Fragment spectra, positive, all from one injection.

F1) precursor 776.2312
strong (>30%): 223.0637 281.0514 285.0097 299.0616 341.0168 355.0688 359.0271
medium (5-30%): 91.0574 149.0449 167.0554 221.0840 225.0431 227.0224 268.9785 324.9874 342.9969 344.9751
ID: Unassigned. Retention 17.5 min.

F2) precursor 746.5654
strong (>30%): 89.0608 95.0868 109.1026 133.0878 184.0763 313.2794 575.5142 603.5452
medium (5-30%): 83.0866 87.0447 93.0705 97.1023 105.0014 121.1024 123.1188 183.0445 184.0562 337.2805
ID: Unassigned. Retention 16.4 min.

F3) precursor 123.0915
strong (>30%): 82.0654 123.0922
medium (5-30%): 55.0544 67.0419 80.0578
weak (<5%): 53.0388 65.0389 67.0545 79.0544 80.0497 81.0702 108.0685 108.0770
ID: Unassigned. Retention 18.0 min.

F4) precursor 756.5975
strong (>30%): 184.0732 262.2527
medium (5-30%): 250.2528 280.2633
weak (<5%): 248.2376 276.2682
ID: No confident match or formula. Retention 16.9 min.

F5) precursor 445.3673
strong (>30%): 165.0910 [C10H13O2+]
medium (5-30%): 69.0696 [C5H9+] 81.0695 [C6H9+] 83.0851 [C6H11+] 95.0852 [C7H11+] 149.0960 [C10H13O+] 163.1116 [C11H15O+] 177.0911 [C11H13O2+] 191.1068 [C12H15O2+] 205.1225 [C13H17O2+]
weak (<5%): 97.1008 [C7H13+] 109.1010 [C8H13+] 203.1067 [C13H15O2+]
ID: Ion formula C29H49O3+; adduct and structure open. Likely class: Prenol lipids. Confidence 1.00. Retention 16.4 min.

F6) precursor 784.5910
strong (>30%): 184.0735 327.2892 [C20H39O3+] 335.2580 [C21H35O3+]
medium (5-30%): 93.0698 [C7H9+] 95.0855 [C7H11+] 107.0854 [C8H11+] 109.1012 [C8H13+] 121.1012 [C9H13+] 123.1168 [C9H15+] 133.1011 [C10H13+] 135.1168 [C10H15+] 147.1169 [C11H15+] 149.1325 [C11H17+] 163.1483 [C12H19+] 173.1326 [C13H17+] 243.2108 [C18H27+] 261.2212 [C18H29O+] 587.5020 [C38H67O4+]
ID: Fragments are those of a monogalactosyldiacylglycerol. Mass fits MGDG 17:0_18:3, C44H78O10, as [M+NH4]+. Retention 17.0 min.

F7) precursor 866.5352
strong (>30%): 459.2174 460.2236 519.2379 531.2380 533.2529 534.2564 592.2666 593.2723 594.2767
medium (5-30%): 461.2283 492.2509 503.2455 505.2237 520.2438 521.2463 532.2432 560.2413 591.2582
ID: No annotation. Retention 18.4 min.

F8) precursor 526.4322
strong (>30%): 89.0594 133.0858
medium (5-30%): 177.1122 226.2167 [C14H28NO+] 282.2798
weak (<5%): 254.2481 [C16H32NO+]
ID: Ion C27H60NO8+, likely [M+NH4]+ of C27H56O8; structure open. Likely class: Organooxygen compounds. Confidence 0.94. Retention 18.4 min.
Structure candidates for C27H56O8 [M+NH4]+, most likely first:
0.19 CCCCCCCCCCCCCOCCOCCOCCOCCOCCOCCOCCO
0.10 CCCCCCCCCCCC(C)OCCOCCOCCOCCOCCOCCOCCO (in silico)
0.71 other

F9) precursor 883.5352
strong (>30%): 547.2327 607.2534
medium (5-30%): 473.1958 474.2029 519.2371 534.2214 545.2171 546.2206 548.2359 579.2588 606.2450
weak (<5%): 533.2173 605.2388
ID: Unknown. Retention 16.5 min.

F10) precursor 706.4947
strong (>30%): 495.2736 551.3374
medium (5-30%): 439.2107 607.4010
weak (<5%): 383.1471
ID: Not annotated. Retention 17.9 min.

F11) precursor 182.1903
strong (>30%): 55.0541 [C4H7+] 83.0852 [C6H11+ (C6H13N lost)] 98.9611 116.9717
medium (5-30%): 57.9346 75.9450 81.0699 [C6H9+] 100.1118 [C6H14N+ (C6H10 lost)] 117.9792 139.9880 182.1907 [precursor]
weak (<5%): 84.9454 99.9691 114.9565 126.9679
ID: Ion formula C12H24N+; adduct and structure open. Likely class: Organonitrogen compounds. Confidence 1.00. Retention 18.2 min.

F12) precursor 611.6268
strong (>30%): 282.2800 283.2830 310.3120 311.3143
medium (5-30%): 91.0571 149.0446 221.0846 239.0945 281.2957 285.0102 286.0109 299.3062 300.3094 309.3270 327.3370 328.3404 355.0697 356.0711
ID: No annotation. Retention 17.4 min.

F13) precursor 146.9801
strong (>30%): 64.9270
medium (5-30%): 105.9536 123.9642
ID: Not annotated. Retention 16.7 min.

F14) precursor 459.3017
strong (>30%): 235.0518 [C12H12O3P+] 291.1143 [C16H20O3P+] 347.1761 [C20H28O3P+]
ID: Ion C28H44O3P+, likely [M+H]+ of C28H43O3P; structure open. Likely class: Benzene and substituted derivatives. Confidence 0.90. Retention 16.6 min.
Structure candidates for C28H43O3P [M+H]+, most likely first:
0.49 bis(2,4-ditert-butylphenyl) hydrogen phosphite, CC(C)(C)c1ccc(OP(O)Oc2ccc(C(C)(C)C)cc2C(C)(C)C)c(C(C)(C)C)c1
0.03 bis(3,5-ditert-butylphenyl) hydrogen phosphite, CC(C)(C)c1cc(OP(O)Oc2cc(C(C)(C)C)cc(C(C)(C)C)c2)cc(C(C)(C)C)c1
0.03 bis(3,4-ditert-butylphenyl) hydrogen phosphite, CC(C)(C)c1ccc(OP(O)Oc2ccc(C(C)(C)C)c(C(C)(C)C)c2)cc1C(C)(C)C
0.45 other

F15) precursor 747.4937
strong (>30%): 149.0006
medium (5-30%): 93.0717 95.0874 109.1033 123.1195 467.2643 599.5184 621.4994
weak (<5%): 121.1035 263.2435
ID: No annotation. Retention 18.3 min.

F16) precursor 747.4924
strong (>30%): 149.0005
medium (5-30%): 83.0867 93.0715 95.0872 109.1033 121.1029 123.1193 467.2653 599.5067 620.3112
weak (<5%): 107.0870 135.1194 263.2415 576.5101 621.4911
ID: Ion formula C41H73NaO8P+; adduct and structure open. Another ion of the same compound would help confirm this. Confidence 0.92. Retention 17.6 min.

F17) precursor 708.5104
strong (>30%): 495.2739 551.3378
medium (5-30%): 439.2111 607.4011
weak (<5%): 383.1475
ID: No annotation. Retention 16.3 min.

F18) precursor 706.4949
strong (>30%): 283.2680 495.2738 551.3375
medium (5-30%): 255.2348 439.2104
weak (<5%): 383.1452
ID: Not annotated. Retention 17.7 min.

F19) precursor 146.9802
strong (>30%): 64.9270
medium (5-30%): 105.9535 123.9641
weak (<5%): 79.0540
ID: No confident match or formula. Retention 17.5 min.

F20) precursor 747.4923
strong (>30%): 148.9994
medium (5-30%): 89.0606 93.0709 95.0866 107.0869 109.1026 121.1029 123.1183 133.0878 135.1188 467.2610 599.5144 604.5495 621.4932
weak (<5%): 83.0861 [C6H11+] 137.1334 147.1183 151.0771
ID: Ion formula C41H73NaO8P+; adduct and structure open. Another ion of the same compound would help confirm this. Confidence 0.92. Retention 17.2 min.

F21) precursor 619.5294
strong (>30%): 81.0696 [C6H9+] 95.0853 [C7H11+] 109.1009 [C8H13+] 121.1009 [C9H13+] 135.1166 [C10H15+] 261.2210 [C18H29O+] 335.2576 [C21H35O3+] 341.3044 [C21H41O3+]
medium (5-30%): 79.0540 [C6H7+] 83.0852 [C6H11+] 93.0696 [C7H9+] 107.0852 [C8H11+] 123.1165 [C9H15+] 133.1009 [C10H13+] 149.1321 [C11H17+] 159.1166 [C12H15+] 173.1323 [C13H17+] 243.2106 [C18H27+]
ID: Ion C39H71O5+, likely [M+H]+ of C39H70O5; structure open. Likely class: Glycerolipids. Confidence 0.98. Retention 16.4 min.

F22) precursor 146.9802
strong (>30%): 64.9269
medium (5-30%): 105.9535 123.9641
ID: No annotation. Retention 15.8 min.

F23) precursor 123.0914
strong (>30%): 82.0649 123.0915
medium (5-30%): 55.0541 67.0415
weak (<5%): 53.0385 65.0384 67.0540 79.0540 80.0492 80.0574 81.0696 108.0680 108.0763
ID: Not annotated. Retention 15.8 min.

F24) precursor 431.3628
strong (>30%): 148.0755 [C9H10NO+]
medium (5-30%): 105.0333 [C7H5O+] 147.0915 [C9H11N2+] 151.0756 [C9H11O2+] 165.1025 [C9H13N2O+] 167.0703 220.0874 309.3277
weak (<5%): 165.0551 310.3087
ID: Ion C27H47N2O2+, likely [M+H]+ of C27H46N2O2; structure open. Likely class: Benzene and substituted derivatives. Confidence 0.95. Retention 16.2 min.

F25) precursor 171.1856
strong (>30%): 100.1119 [C6H14N+ (C4H9N lost)]
medium (5-30%): 55.0541 [C4H7+] 72.0806 [C4H10N+ (C6H13N lost)] 128.1433 [C8H18N+ (C2H5N lost)]
ID: Ion formula C10H23N2+; adduct and structure open. Confidence 1.00. Retention 18.2 min.

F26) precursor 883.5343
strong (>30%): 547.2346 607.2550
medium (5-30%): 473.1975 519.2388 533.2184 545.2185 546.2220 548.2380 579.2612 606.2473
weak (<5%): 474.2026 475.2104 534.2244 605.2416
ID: No annotation. Retention 16.6 min.

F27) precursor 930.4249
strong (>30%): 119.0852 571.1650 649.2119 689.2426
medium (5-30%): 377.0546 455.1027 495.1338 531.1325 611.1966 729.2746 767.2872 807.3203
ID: Not annotated. Retention 16.0 min.

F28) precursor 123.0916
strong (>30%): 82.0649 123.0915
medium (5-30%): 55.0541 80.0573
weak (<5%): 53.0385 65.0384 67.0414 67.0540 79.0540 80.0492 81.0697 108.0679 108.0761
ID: No annotation. Retention 15.6 min.

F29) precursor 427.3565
strong (>30%): 165.0908 [C10H13O2+]
medium (5-30%): 69.0695 [C5H9+] 81.0694 [C6H9+] 83.0852 [C6H11+] 95.0848 [C7H11+] 109.1008 [C8H13+] 149.0956 [C10H13O+] 151.0753 [C9H11O2+] 177.0905 [C11H13O2+] 191.1067 [C12H15O2+] 203.1057 [C13H15O2+] 205.1222 [C13H17O2+]
ID: Ion formula C29H47O2+; adduct and structure open. Likely class: Prenol lipids. Confidence 0.99. Retention 16.2 min.

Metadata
Sample origin: Piper
Acquired on: Orbitrap ID-X
Preparation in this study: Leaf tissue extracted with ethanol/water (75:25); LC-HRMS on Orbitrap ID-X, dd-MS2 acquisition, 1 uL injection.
Extract: ethanol/water 75:25
Method: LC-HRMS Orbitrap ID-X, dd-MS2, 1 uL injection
Material: leaf
Data set: Piper Plants LC-HRMS Screening
MassIVE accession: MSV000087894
